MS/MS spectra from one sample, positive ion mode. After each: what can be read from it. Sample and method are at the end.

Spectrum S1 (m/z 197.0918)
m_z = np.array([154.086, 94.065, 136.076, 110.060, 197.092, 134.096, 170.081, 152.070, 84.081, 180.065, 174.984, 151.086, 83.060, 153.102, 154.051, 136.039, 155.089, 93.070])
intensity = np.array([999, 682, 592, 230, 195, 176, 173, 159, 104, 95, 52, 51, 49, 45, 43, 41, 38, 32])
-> Best ion formula, uncertain: C9H13N2O3+. Estimated probability 0.88. Retention time: 1.2 min.
Candidates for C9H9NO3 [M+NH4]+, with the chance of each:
  4-Acetamidobenzoic acid, CC(=O)Nc1ccc(C(=O)O)cc1 (0.47)
  other (0.53)
Peak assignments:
  83.060 C4H7N2+ (C5H6O3 lost)
  84.081 C5H10N+ (C4H3NO3 lost)
  94.065 C6H8N+ (C3H5NO3 lost)
  110.060 C6H8NO+ (C3H5NO2 lost)
  136.039 C7H6NO2+ (C2H7NO lost)
  136.076 C8H10NO+ (CH3NO2 lost)
  151.086 C8H11N2O+ (CH2O2 lost)
  152.070 C8H10NO2+ (CH3NO lost)
  153.102 C8H13N2O+ (CO2 lost)
  154.051 C7H8NO3+ (C2H5N lost)
  154.086 C8H12NO2+ (HNCO lost)
  170.081 C8H12NO3+ (HCN lost)
  180.065 C9H10NO3+ (NH3 lost)
  197.092 C9H13N2O3+ precursor

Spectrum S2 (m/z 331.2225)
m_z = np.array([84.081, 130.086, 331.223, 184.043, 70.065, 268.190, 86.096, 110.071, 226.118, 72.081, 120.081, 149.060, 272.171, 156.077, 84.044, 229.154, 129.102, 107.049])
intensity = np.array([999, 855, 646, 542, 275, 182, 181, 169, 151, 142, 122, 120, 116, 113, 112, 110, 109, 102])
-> C16H31N2O5+; most likely C16H30N2O5 as [M+H]+. No structure assigned. Estimated probability 0.92. Retention time: 1.2 min.
Peak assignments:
  70.065 C4H8N+
  72.081 C4H10N+
  84.044 C4H6NO+
  84.081 C5H10N+
  86.096 C5H12N+
  107.049 C7H7O+
  120.081 C8H10N+
  129.102 C6H13N2O+
  130.086 C6H12NO2+
  149.060 C9H9O2+ (C7H22N2O3 lost)
  229.154 C11H21N2O3+ (C5H10O2 lost)
  268.190 C15H26NO3+ (CH5NO2 lost)
  331.223 C16H31N2O5+ precursor

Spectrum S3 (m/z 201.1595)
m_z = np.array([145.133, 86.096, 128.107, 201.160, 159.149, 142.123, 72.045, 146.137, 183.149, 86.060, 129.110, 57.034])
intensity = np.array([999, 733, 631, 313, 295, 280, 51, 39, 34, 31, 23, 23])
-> [M+H]+ of C10H20N2O2; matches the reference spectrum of CCC(=O)NCCCCCNC(C)=O. Retention time: 1.3 min.
Peak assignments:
  57.034 C3H5O+ (C7H16N2O lost)
  72.045 C3H6NO+ (C7H15NO lost)
  86.060 C4H8NO+ (C6H13NO lost)
  86.096 C5H12N+ (C5H9NO2 lost)
  128.107 C7H14NO+ (C3H7NO lost)
  142.123 C8H16NO+ (piece *CCCCCNC(=O)CC)
  145.133 C7H17N2O+ (piece *NCCCCCNC(C)=O)
  159.149 C8H19N2O+ (C2H2O lost)
  183.149 C10H19N2O+ (H2O lost)
  201.160 C10H21N2O2+ precursor

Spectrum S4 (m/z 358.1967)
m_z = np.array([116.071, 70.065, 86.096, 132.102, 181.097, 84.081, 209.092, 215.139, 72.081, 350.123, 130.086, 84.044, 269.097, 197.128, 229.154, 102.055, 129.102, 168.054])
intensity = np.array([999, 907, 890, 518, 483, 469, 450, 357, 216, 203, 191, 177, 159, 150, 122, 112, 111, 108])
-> C16H28N3O6+; most likely C16H27N3O6 as [M+H]+. No structure assigned. Estimated probability 0.93. Retention time: 1.3 min.
Candidates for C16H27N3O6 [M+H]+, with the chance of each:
  Glu-Ile-Pro, CCC(C)C(NC(=O)C(N)CCC(=O)O)C(=O)N1CCCC1C(=O)O (0.19)
  Glu-Leu-Pro, CC(C)CC(NC(=O)C(N)CCC(=O)O)C(=O)N1CCCC1C(=O)O (0.11)
  other (0.70)
Peak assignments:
  70.065 C4H8N+
  72.081 C4H10N+
  84.044 C4H6NO+
  84.081 C5H10N+
  86.096 C5H12N+
  102.055 C4H8NO2+
  116.071 C5H10NO2+
  129.102 C6H13N2O+
  130.086 C6H12NO2+
  132.102 C6H14NO2+
  168.054 C7H8N2O3+•
  181.097 C9H13N2O2+ (C7H15NO4 lost)
  197.128 C10H17N2O2+ (C6H11NO4 lost)
  209.092 C10H13N2O3+ (C6H15NO3 lost)
  215.139 C10H19N2O3+ (C6H9NO3 lost)
  229.154 C11H21N2O3+ (C5H7NO3 lost)

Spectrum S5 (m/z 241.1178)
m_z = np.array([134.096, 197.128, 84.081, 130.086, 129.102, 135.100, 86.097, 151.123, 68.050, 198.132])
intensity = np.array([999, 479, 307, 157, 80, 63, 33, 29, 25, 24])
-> C11H17N2O4+; most likely C11H16N2O4 as [M+H]+. No structure assigned. Estimated probability 0.91. Retention time: 1.3 min.
Candidates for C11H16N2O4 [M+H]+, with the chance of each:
  NC(CCCCn1cccc1C(=O)O)C(=O)O (in silico) (0.12)
  other (0.88)
Peak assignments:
  84.081 C5H10N+ (C6H7NO4 lost)
  129.102 C6H13N2O+ (C5H4O3 lost)
  130.086 C6H12NO2+ (C5H5NO2 lost)
  134.096 C9H12N+ (C2H5NO4 lost)
  197.128 C10H17N2O2+ (CO2 lost)

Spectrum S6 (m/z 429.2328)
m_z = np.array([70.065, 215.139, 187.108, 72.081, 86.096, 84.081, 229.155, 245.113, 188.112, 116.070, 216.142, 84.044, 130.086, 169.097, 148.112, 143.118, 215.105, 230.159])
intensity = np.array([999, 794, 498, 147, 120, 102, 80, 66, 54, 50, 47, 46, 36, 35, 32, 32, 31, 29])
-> C19H33N4O7+; most likely C19H32N4O7 as [M+H]+. No structure assigned. Estimated probability 0.96. Retention time: 1.3 min.
Candidates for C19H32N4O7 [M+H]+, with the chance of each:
  CC(C)C(N)C(=O)NC(CC(=O)O)C(=O)N1CCCC1C(=O)NC(C(=O)O)C(C)C (in silico) (0.22)
  other (0.78)
Peak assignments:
  70.065 C4H8N+
  72.081 C4H10N+
  84.044 C4H6NO+
  84.081 C5H10N+
  86.096 C5H12N+
  116.070 C5H10NO2+
  187.108 C8H15N2O3+
  215.139 C10H19N2O3+
  229.155 C11H21N2O3+
  245.113 C10H17N2O5+ (C9H16N2O2 lost)

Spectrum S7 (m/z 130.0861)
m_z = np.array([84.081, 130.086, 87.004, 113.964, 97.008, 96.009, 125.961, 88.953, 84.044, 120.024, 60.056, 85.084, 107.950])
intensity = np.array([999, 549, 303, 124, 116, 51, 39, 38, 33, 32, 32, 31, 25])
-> C6H12NO2+; most likely C6H11NO2 as [M+H]+. No structure assigned. Estimated probability 0.96. Retention time: 1.3 min.
Candidates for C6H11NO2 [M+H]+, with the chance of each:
  Pipecolic acid, O=C(O)C1CCCCN1 (0.48)
  N-Methyl-L-proline, CN1CCCC1C(=O)O (0.04)
  other (0.48)
Peak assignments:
  84.081 C5H10N+ (CH2O2 lost)
  130.086 C6H12NO2+ precursor

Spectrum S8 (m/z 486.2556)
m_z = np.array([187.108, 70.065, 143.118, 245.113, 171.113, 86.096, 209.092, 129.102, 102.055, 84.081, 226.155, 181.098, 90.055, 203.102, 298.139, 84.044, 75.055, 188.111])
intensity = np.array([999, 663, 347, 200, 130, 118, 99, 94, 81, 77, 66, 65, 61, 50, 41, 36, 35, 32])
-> C21H36N5O8+; most likely C21H35N5O8 as [M+H]+. No structure assigned. Estimated probability 0.98. Retention time: 1.3 min.
Peak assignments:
  70.065 C4H8N+
  84.081 C5H10N+
  86.096 C5H12N+
  90.055 C3H8NO2+
  102.055 C4H8NO2+
  129.102 C6H13N2O+
  143.118 C7H15N2O+
  171.113 C8H15N2O2+
  181.098 C9H13N2O2+
  187.108 C8H15N2O3+
  203.102 C8H15N2O4+
  209.092 C10H13N2O3+
  226.155 C11H20N3O2+
  245.113 C10H17N2O5+
  298.139 C13H20N3O5+ (C8H16N2O3 lost)

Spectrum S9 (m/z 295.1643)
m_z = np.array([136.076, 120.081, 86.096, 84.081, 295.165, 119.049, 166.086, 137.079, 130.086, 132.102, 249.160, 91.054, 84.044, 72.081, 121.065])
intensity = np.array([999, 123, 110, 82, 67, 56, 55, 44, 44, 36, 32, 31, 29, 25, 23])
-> [M+H]+, C15H22N2O4, CC(C)CC(NC(=O)C(N)Cc1ccc(O)cc1)C(=O)O, H-Tyr-Leu-OH [level 2] Stereochemistry is not determined. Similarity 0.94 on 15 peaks. Retention time: 1.3 min.
Peak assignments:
  72.081 C4H10N+
  84.044 C4H6NO+
  84.081 C5H10N+
  86.096 C5H12N+
  91.054 C7H7+
  119.049 C8H7O+ (C7H16N2O3 lost)
  120.081 C8H10N+ (C7H13NO4 lost)
  121.065 C8H9O+ (C7H14N2O3 lost)
  130.086 C6H12NO2+ (C9H11NO2 lost)
  132.102 C6H14NO2+ (C9H9NO2 lost)
  136.076 C8H10NO+ (C7H13NO3 lost)
  166.086 C9H12NO2+ (C6H11NO2 lost)
  249.160 C14H21N2O2+ (CH2O2 lost)
  295.165 C15H23N2O4+ precursor

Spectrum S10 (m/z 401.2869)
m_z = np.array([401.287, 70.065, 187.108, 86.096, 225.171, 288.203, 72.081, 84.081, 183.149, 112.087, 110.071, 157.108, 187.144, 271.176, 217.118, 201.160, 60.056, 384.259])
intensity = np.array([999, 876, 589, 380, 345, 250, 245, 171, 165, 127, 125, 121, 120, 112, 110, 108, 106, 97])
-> C18H37N6O4+; most likely C18H36N6O4 as [M+H]+. No structure assigned. Estimated probability 0.96. Retention time: 1.3 min.
Peak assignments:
  70.065 C4H8N+
  72.081 C4H10N+
  84.081 C5H10N+
  86.096 C5H12N+
  110.071 C5H8N3+
  112.087 C5H10N3+
  157.108 C6H13N4O+
  183.149 C10H19N2O+
  187.108 C8H15N2O3+
  187.144 C9H19N2O2+
  201.160 C10H21N2O2+
  225.171 C11H21N4O+ (C7H16N2O3 lost)
  271.176 C12H23N4O3+ (C6H14N2O lost)
  288.203 C12H26N5O3+ (C6H11NO lost)
  384.259 C18H34N5O4+ (NH3 lost)
  401.287 C18H37N6O4+ precursor

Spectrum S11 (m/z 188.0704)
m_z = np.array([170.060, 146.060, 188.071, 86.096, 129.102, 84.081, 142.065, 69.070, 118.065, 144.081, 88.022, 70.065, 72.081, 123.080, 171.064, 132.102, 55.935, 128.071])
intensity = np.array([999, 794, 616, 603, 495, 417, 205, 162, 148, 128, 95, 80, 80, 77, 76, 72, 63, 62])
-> Ion formula C11H10NO2+; adduct and structure open. Estimated probability 1.00. Retention time: 1.3 min.
Peak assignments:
  118.065 C8H8N+ (C3H2O2 lost)
  142.065 C10H8N+ (CH2O2 lost)
  144.081 C10H10N+ (CO2 lost)
  146.060 C9H8NO+ (C2H2O lost)
  170.060 C11H8NO+ (H2O lost)
  188.071 C11H10NO2+ precursor

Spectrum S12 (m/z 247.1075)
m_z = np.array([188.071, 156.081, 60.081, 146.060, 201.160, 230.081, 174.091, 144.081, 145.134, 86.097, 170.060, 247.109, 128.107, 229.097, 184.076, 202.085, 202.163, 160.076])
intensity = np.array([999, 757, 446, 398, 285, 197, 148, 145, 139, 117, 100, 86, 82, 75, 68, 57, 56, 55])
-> C13H15N2O3+; most likely C13H14N2O3 as [M+H]+. No structure assigned. Estimated probability 0.80. Retention time: 1.3 min.
Peak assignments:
  60.081 C3H10N+ (C10H5NO3 lost)
  144.081 C10H10N+ (C3H5NO3 lost)
  146.060 C9H8NO+ (C4H7NO2 lost)
  156.081 C11H10N+ (C2H5NO3 lost)
  160.076 C10H10NO+ (C3H5NO2 lost)
  170.060 C11H8NO+ (C2H7NO2 lost)
  174.091 C11H12NO+ (C2H3NO2 lost)
  184.076 C12H10NO+ (CH5NO2 lost)
  188.071 C11H10NO2+ (C2H5NO lost)
  202.085 C12H12NO2+ (CH3NO lost)
  229.097 C13H13N2O2+ (H2O lost)
  230.081 C13H12NO3+ (NH3 lost)
  247.109 C13H15N2O3+ precursor

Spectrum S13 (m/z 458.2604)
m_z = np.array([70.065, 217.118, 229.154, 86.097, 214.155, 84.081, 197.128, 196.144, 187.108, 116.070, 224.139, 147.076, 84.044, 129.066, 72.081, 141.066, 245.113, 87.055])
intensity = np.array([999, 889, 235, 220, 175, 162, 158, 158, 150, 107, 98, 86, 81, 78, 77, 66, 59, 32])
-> Ion formula C20H36N5O7+; adduct and structure open. Class: Polypeptides. Estimated probability 1.00. Retention time: 1.4 min.
Peak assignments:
  70.065 C4H8N+
  72.081 C4H10N+
  84.044 C4H6NO+
  84.081 C5H10N+
  86.097 C5H12N+
  116.070 C5H10NO2+
  129.066 C5H9N2O2+
  141.066 C6H9N2O2+
  147.076 C5H11N2O3+
  187.108 C8H15N2O3+
  196.144 C10H18N3O+
  197.128 C10H17N2O2+
  214.155 C10H20N3O2+
  217.118 C9H17N2O4+
  224.139 C11H18N3O2+
  229.154 C11H21N2O3+
  245.113 C10H17N2O5+

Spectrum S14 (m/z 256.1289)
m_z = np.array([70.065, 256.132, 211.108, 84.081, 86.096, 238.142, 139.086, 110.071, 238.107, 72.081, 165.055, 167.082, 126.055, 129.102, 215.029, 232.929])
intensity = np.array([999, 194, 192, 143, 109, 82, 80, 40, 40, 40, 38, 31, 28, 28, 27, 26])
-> Ion formula C11H18N3O4+; adduct and structure open. Estimated probability 0.90. Retention time: 1.4 min.
Peak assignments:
  70.065 C4H8N+ (C7H10N2O4 lost)
  84.081 C5H10N+ (C6H8N2O4 lost)
  86.096 C5H12N+ (C6H6N2O4 lost)
  110.071 C5H8N3+ (C6H10O4 lost)
  139.086 C7H11N2O+ (C4H7NO3 lost)
  211.108 C10H15N2O3+ (CH3NO lost)
  256.132 C11H18N3O4+ precursor

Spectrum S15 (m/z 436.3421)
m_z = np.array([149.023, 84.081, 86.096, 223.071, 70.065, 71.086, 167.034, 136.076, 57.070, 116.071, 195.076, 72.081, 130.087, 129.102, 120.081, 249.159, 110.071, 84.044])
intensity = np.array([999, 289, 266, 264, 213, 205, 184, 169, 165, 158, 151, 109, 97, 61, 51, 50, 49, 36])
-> Ion formula C26H46NO4+; adduct and structure open. Class: Benzene and substituted derivatives. Estimated probability 0.99. Retention time: 1.4 min.
Peak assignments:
  57.070 C4H9+
  71.086 C5H11+
  149.023 C8H5O3+
  167.034 C8H7O4+

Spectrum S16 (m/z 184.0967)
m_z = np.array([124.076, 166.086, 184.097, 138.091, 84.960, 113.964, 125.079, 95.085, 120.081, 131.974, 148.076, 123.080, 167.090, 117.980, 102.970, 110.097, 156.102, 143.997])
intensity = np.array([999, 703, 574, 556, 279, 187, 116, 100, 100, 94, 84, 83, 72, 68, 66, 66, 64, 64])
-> C9H14NO3+; most likely C9H13NO3 as [M+H]+. No structure assigned. Estimated probability 0.87. Retention time: 1.4 min.
Candidates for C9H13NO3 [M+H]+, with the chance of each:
  CC1(C)OC(=O)C2C(=O)NCCC21 (0.07)
  O=C(O)CC12CCCN1C(=O)CC2 (in silico) (0.04)
  other (0.89)
Peak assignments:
  95.085 C7H11+ (C2H3NO3 lost)
  110.097 C7H12N+ (C2H2O3 lost)
  120.081 C8H10N+ (CH2O2 + H2O lost)
  123.080 C8H11O+ (CH3NO2 lost)
  124.076 C7H10NO+ (C2H4O2 lost)
  138.091 C8H12NO+ (CH2O2 lost)
  148.076 C9H10NO+ (2 H2O lost)
  156.102 C8H14NO2+ (CO lost)
  166.086 C9H12NO2+ (H2O lost)
  184.097 C9H14NO3+ precursor

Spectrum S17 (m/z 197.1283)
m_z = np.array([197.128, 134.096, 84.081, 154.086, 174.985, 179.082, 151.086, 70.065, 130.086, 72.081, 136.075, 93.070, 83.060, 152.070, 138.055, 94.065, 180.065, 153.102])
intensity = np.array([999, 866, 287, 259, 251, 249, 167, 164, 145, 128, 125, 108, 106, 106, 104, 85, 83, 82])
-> Ion formula C10H17N2O2+; adduct and structure open. Estimated probability 0.99. Retention time: 1.4 min.
Peak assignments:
  70.065 C4H8N+ (C6H9NO2 lost)
  72.081 C4H10N+ (C6H7NO2 lost)
  83.060 C4H7N2+ (C6H10O2 lost)
  84.081 C5H10N+ (C5H7NO2 lost)
  93.070 C7H9+ (C3H8N2O2 lost)
  94.065 C6H8N+ (C4H9NO2 lost)
  130.086 C6H12NO2+ (C4H5N lost)
  134.096 C9H12N+ (CH5NO2 lost)
  136.075 C8H10NO+ (C2H7NO lost)
  138.055 C7H8NO2+ (C3H9N lost)
  151.086 C8H11N2O+ (C2H6O lost)
  152.070 C8H10NO2+ (C2H7N lost)
  153.102 C8H13N2O+ (C2H4O lost)
  154.086 C8H12NO2+ (C2H5N lost)
  197.128 C10H17N2O2+ precursor

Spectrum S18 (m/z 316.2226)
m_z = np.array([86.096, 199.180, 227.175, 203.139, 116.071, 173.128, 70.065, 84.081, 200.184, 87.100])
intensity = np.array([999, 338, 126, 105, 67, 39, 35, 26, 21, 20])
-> C15H30N3O4+; most likely C15H29N3O4 as [M+H]+. No structure assigned. Estimated probability 0.99. Retention time: 1.4 min.
Candidates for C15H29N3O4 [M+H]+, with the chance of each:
  Ile-Ile-Ala, CCC(C)C(N)C(=O)NC(C(=O)NC(C)C(=O)O)C(C)CC (0.07)
  Leu-Leu-Ala, CC(C)CC(N)C(=O)NC(CC(C)C)C(=O)NC(C)C(=O)O (0.06)
  Ile-Leu-Ala, CCC(C)C(N)C(=O)NC(CC(C)C)C(=O)NC(C)C(=O)O (0.06)
  Leu-Ile-Ala, CCC(C)C(NC(=O)C(N)CC(C)C)C(=O)NC(C)C(=O)O (0.05)
  other (0.76)
Peak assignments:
  86.096 C5H12N+
  116.071 C5H10NO2+
  199.180 C11H23N2O+ (C4H7NO3 lost)
  203.139 C9H19N2O3+ (C6H11NO lost)
  227.175 C12H23N2O2+ (C3H7NO2 lost)

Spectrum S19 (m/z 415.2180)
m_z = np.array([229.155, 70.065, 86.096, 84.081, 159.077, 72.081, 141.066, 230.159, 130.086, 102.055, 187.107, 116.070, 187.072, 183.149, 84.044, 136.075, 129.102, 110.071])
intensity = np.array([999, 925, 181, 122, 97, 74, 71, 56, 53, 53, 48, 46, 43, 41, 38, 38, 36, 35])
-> C18H31N4O7+; most likely C18H30N4O7 as [M+H]+. No structure assigned. Estimated probability 1.00. Retention time: 1.5 min.
Peak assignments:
  70.065 C4H8N+
  72.081 C4H10N+
  84.081 C5H10N+
  86.096 C5H12N+
  102.055 C4H8NO2+
  116.070 C5H10NO2+
  130.086 C6H12NO2+
  141.066 C6H9N2O2+
  159.077 C6H11N2O3+
  183.149 C10H19N2O+
  187.072 C7H11N2O4+
  187.107 C8H15N2O3+
  229.155 C11H21N2O3+ (C7H10N2O4 lost)

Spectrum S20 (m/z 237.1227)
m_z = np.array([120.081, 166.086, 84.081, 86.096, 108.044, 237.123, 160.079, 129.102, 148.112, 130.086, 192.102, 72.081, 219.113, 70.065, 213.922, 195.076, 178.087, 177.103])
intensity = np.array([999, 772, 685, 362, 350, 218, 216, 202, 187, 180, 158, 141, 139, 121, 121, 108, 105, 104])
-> Ion formula C12H17N2O3+; adduct and structure open. Estimated probability 1.00. Retention time: 1.5 min.
Peak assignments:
  70.065 C4H8N+ (C8H9NO3 lost)
  72.081 C4H10N+ (C8H7NO3 lost)
  84.081 C5H10N+ (C7H7NO3 lost)
  86.096 C5H12N+ (C7H5NO3 lost)
  108.044 C6H6NO+ (C6H11NO2 lost)
  120.081 C8H10N+ (C4H7NO3 lost)
  129.102 C6H13N2O+ (C6H4O2 lost)
  130.086 C6H12NO2+ (C6H5NO lost)
  148.112 C10H14N+ (C2H3NO3 lost)
  166.086 C9H12NO2+ (C3H5NO lost)
  177.103 C10H13N2O+ (C2H4O2 lost)
  178.087 C10H12NO2+ (C2H5NO lost)
  192.102 C11H14NO2+ (CH3NO lost)
  195.076 C9H11N2O3+ (C3H6 lost)
  219.113 C12H15N2O2+ (H2O lost)
  237.123 C12H17N2O3+ precursor

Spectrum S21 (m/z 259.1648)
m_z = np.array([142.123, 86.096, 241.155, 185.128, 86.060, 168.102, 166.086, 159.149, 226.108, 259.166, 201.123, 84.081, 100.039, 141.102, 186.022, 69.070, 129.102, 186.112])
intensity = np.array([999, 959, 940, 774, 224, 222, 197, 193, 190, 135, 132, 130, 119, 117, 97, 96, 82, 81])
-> C12H23N2O4+; most likely C12H22N2O4 as [M+H]+. No structure assigned. Class: Carboxylic acids and derivatives. Estimated probability 0.96. Retention time: 1.5 min.
Candidates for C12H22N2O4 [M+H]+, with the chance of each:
  CCC(=O)NCCCCCNC(=O)CCC(=O)O (in silico) (0.18)
  other (0.82)
Peak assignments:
  69.070 C5H9+ (C7H14N2O4 lost)
  84.081 C5H10N+ (C7H13NO4 lost)
  86.060 C4H8NO+ (C8H15NO3 lost)
  86.096 C5H12N+ (C7H11NO4 lost)
  100.039 C4H6NO2+ (C8H17NO2 lost)
  129.102 C6H13N2O+ (C6H10O3 lost)
  141.102 C7H13N2O+ (C5H10O3 lost)
  142.123 C8H16NO+ (C4H7NO3 lost)
  159.149 C8H19N2O+ (C4H4O3 lost)
  166.086 C9H12NO2+ (C3H11NO2 lost)
  168.102 C9H14NO2+ (C3H9NO2 lost)
  185.128 C9H17N2O2+ (C3H6O2 lost)
  186.112 C9H16NO3+ (C3H7NO lost)
  201.123 C9H17N2O3+ (C3H6O lost)
  241.155 C12H21N2O3+ (H2O lost)
  259.166 C12H23N2O4+ precursor

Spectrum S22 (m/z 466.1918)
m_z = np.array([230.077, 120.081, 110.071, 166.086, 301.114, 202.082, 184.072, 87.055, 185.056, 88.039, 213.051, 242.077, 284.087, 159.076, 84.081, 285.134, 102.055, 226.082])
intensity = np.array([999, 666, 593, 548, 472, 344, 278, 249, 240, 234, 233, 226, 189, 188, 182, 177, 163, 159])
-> C20H28N5O8+; most likely C20H27N5O8 as [M+H]+. No structure assigned. Estimated probability 0.99. Retention time: 1.5 min.
Candidates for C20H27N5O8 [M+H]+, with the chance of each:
  CC(NC(=O)C(CC(=O)O)NC(=O)C(N)CC(N)=O)C(=O)NC(Cc1ccccc1)C(=O)O (in silico) (0.08)
  CC(NC(=O)C(CC(N)=O)NC(=O)C(N)CC(=O)O)C(=O)NC(Cc1ccccc1)C(=O)O (in silico) (0.03)
  other (0.89)
Peak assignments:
  84.081 C5H10N+
  87.055 C3H7N2O+
  88.039 C3H6NO2+
  102.055 C4H8NO2+
  110.071 C5H8N3+
  120.081 C8H10N+
  159.076 C6H11N2O3+
  166.086 C9H12NO2+
  184.072 C7H10N3O3+
  185.056 C7H9N2O4+
  202.082 C7H12N3O4+
  213.051 C8H9N2O5+
  226.082 C9H12N3O4+
  230.077 C8H12N3O5+
  242.077 C9H12N3O5+
  284.087 C11H14N3O6+ (C9H14N2O2 lost)
  301.114 C11H17N4O6+ (C9H11NO2 lost)

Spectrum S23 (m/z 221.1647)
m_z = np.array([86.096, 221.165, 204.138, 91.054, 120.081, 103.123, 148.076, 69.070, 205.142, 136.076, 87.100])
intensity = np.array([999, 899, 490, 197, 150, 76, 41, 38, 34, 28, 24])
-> C13H21N2O+; most likely C13H20N2O as [M+H]+. No structure assigned. Class: Benzene and substituted derivatives. Estimated probability 0.99. Retention time: 1.5 min.
Candidates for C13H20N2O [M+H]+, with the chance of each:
  N-(5-aminopentyl)-2-phenylacetamide, NCCCCCNC(=O)Cc1ccccc1 (in silico) (0.23)
  other (0.77)
Peak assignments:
  86.096 C5H12N+ (C8H9NO lost)
  91.054 C7H7+ (C6H14N2O lost)
  103.123 C5H15N2+ (C8H6O lost)
  120.081 C8H10N+ (C5H11NO lost)
  148.076 C9H10NO+ (C4H11N lost)
  204.138 C13H18NO+ (NH3 lost)
  221.165 C13H21N2O+ precursor

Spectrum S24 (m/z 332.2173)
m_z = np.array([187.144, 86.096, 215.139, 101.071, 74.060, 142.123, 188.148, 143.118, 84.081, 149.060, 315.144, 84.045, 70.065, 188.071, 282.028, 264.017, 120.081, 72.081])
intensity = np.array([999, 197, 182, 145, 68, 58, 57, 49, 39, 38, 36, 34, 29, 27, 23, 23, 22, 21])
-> C15H30N3O5+; most likely C15H29N3O5 as [M+H]+. No structure assigned. Estimated probability 0.99. Retention time: 1.5 min.
Candidates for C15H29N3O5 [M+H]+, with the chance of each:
  Thr-Leu-Val, CC(C)CC(NC(=O)C(N)C(C)O)C(=O)NC(C(=O)O)C(C)C (0.16)
  Thr-Ile-Val, CCC(C)C(NC(=O)C(N)C(C)O)C(=O)NC(C(=O)O)C(C)C (0.11)
  other (0.73)
Peak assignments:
  74.060 C3H8NO+
  86.096 C5H12N+
  101.071 C4H9N2O+
  142.123 C8H16NO+ (C7H14N2O4 lost)
  143.118 C7H15N2O+ (C8H15NO4 lost)
  187.144 C9H19N2O2+ (C6H11NO3 lost)
  215.139 C10H19N2O3+ (C5H11NO2 lost)

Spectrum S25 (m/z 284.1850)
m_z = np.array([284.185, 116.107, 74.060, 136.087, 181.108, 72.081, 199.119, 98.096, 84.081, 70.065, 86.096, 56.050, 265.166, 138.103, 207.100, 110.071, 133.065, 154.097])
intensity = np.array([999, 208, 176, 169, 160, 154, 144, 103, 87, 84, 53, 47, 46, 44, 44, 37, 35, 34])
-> Ion formula C15H26NO4+; adduct and structure open. Estimated probability 1.00. Retention time: 1.5 min.
Peak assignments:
  56.050 C3H6N+
  70.065 C4H8N+
  72.081 C4H10N+
  74.060 C3H8NO+
  84.081 C5H10N+
  86.096 C5H12N+ (C10H14O4 lost)
  98.096 C6H12N+ (C9H14O4 lost)
  116.107 C6H14NO+ (C9H12O3 lost)
  133.065 C9H9O+ (C6H17NO3 lost)
  265.166 C15H23NO3+•
  284.185 C15H26NO4+ precursor

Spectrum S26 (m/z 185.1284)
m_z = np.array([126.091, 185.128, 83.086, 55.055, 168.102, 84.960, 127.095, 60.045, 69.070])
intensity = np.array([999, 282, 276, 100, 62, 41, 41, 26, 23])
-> Ion formula C9H17N2O2+; adduct and structure open. Estimated probability 0.94. Retention time: 1.6 min.
Peak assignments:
  55.055 C4H7+ (C5H10N2O2 lost)
  83.086 C6H11+ (C3H6N2O2 lost)
  126.091 C7H12NO+ (C2H5NO lost)
  168.102 C9H14NO2+ (NH3 lost)
  185.128 C9H17N2O2+ precursor

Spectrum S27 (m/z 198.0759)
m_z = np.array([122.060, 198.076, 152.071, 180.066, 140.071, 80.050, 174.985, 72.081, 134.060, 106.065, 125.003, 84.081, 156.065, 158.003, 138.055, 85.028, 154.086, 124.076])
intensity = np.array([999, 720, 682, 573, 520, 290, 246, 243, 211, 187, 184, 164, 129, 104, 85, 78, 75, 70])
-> C9H12NO4+; most likely C9H11NO4 as [M+H]+. No structure assigned. Estimated probability 0.89. Retention time: 1.6 min.
Candidates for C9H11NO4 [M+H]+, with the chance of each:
  O=C(O)CCn1cccc1C(=O)CO (in silico) (0.21)
  other (0.79)
Peak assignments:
  80.050 C5H6N+ (C4H6O4 lost)
  84.081 C5H10N+ (C4H2O4 lost)
  85.028 C4H5O2+ (C5H7NO2 lost)
  106.065 C7H8N+ (C2H4O4 lost)
  122.060 C7H8NO+ (C2H4O3 lost)
  124.076 C7H10NO+ (C2H2O3 lost)
  134.060 C8H8NO+ (CH2O2 + H2O lost)
  138.055 C7H8NO2+ (C2H4O2 lost)
  140.071 C7H10NO2+ (C2H2O2 lost)
  152.071 C8H10NO2+ (CH2O2 lost)
  154.086 C8H12NO2+ (CO2 lost)
  156.065 C7H10NO3+ (C2H2O lost)
  180.066 C9H10NO3+ (H2O lost)
  198.076 C9H12NO4+ precursor

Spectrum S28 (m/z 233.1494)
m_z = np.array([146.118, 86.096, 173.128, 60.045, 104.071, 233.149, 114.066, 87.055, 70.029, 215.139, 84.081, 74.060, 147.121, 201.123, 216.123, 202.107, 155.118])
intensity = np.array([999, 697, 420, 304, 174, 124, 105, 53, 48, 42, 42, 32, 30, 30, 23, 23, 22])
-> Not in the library, but it fragments like Ser-Ile (CCC(C)C(NC(=O)C(N)CO)C(=O)O) offset by +14.0157 = +CH2. 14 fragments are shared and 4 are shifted. Ion C10H21N2O4+, neutral C10H20N2O4. Probably one more CH2 (methylated form or homolog); the site is not known. The scaffold is a hypothesis. Retention time: 1.6 min.
Peak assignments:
  60.045 C2H6NO+ (C8H15NO3 lost)
  74.060 C3H8NO+ (C7H13NO3 lost)
  84.081 C5H10N+ (C5H11NO4 lost)
  86.096 C5H12N+ (C5H9NO4 lost)
  87.055 C3H7N2O+ (C7H14O3 lost)
  146.118 C7H16NO2+ (C3H5NO2 lost)
  155.118 C8H15N2O+ (C2H6O3 lost)
  173.128 C8H17N2O2+ (C2H4O2 lost)
  201.123 C9H17N2O3+ (CH4O lost)
  202.107 C9H16NO4+ (CH5N lost)
  215.139 C10H19N2O3+ (H2O lost)
  216.123 C10H18NO4+ (NH3 lost)
  233.149 C10H21N2O4+ precursor

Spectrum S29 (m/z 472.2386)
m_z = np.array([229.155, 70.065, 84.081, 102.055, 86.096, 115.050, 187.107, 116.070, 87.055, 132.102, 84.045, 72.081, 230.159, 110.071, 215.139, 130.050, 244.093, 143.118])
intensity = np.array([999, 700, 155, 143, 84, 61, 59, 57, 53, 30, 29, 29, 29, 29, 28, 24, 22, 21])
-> Ion formula C20H34N5O8+; adduct and structure open. Estimated probability 1.00. Retention time: 1.6 min.
Peak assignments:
  70.065 C4H8N+
  84.081 C5H10N+
  86.096 C5H12N+
  87.055 C3H7N2O+
  102.055 C4H8NO2+
  115.050 C4H7N2O2+
  116.070 C5H10NO2+
  187.107 C8H15N2O3+
  229.155 C11H21N2O3+

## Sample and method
Organism: Homo sapiens
Acquired on: Q Exactive
Preparation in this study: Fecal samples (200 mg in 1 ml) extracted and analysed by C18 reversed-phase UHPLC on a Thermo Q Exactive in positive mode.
This injection: treatment: stored dry (no buffer); material: stool; method: C18 RP UHPLC positive, Q Exactive
Data set: Neurogerm Core buffer-stored samples.
